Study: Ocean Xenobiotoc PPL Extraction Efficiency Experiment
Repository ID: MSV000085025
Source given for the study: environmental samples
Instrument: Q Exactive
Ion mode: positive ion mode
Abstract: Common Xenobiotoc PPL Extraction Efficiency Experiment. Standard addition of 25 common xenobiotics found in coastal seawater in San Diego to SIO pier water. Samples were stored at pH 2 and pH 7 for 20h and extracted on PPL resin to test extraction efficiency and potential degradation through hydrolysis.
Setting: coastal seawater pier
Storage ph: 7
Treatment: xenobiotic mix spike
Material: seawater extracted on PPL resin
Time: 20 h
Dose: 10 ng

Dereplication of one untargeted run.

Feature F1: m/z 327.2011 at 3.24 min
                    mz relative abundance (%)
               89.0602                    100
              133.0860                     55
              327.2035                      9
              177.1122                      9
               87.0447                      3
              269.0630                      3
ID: Composition C14H31O8+; not identified further. Class: Organooxygen compounds.

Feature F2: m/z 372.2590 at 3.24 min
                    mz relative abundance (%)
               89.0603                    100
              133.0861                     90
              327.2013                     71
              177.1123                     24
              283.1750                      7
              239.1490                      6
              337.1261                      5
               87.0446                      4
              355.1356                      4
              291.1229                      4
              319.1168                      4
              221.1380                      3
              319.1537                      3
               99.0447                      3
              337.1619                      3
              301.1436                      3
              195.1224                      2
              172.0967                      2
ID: Ion C16H38NO8+, likely [M+NH4]+ of C16H34O8; structure open. Class: Organooxygen compounds.
Possible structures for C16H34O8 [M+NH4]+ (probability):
  CCOCCOCCOCCOCCOCCOCCOCCO: 20%
  not listed: 80%

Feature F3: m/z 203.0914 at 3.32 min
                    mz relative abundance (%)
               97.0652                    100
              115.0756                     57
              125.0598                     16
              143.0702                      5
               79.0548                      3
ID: Peaks explained: 143.0702 C7H11O3+, 125.0598 C7H9O2+, 115.0756 C6H11O2+, 97.0652 C6H9O+. Composition C9H15O5+; not identified further.

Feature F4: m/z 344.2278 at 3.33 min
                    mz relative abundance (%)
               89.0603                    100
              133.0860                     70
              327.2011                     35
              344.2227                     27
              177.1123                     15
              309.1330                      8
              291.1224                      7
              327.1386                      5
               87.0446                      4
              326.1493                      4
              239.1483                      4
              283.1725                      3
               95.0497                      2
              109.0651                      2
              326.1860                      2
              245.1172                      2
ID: Main product ions: 327.2011 C14H31O8+, 177.1123 C8H17O4+, 89.0603 C4H9O2+. Best structure, with high confidence: heptaethylene glycol, OCCOCCOCCOCCOCCOCCOCCO (C14H30O8, [M+NH4]+). Class: Organooxygen compounds.
Possible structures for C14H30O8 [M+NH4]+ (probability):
  heptaethylene glycol, OCCOCCOCCOCCOCCOCCOCCO: 93%
  not listed: 7%

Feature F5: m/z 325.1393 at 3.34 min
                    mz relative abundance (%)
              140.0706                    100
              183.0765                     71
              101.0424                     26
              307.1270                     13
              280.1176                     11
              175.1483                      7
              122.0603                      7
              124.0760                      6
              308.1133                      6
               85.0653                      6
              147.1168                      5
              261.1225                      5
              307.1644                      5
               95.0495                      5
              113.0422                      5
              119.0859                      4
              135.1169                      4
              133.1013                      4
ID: Ion C15H21N2O6+, likely [M+H]+ of C15H20N2O6; structure open.

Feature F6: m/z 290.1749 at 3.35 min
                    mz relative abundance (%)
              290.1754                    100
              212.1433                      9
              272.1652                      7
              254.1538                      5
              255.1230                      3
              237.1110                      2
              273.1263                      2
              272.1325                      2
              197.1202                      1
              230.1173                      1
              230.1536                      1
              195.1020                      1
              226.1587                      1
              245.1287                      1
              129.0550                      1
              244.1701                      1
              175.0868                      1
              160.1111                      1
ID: Fragment formulas: 272.1652 C17H22NO2+, 212.1433 C15H18N+. Composition C17H24NO3+; not identified further.

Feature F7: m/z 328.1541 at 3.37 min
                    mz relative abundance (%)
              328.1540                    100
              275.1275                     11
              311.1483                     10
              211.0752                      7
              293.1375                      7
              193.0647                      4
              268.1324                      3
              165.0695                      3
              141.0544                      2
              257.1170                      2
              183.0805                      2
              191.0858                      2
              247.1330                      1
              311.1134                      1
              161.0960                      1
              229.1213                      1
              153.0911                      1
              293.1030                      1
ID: Composition C19H22NO4+; not identified further.

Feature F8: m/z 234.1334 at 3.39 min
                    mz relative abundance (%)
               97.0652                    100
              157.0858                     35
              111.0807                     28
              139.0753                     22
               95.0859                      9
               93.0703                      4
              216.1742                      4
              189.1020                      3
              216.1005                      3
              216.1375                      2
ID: Ion C10H20NO5+, likely [M+NH4]+ of C10H16O5; structure open.
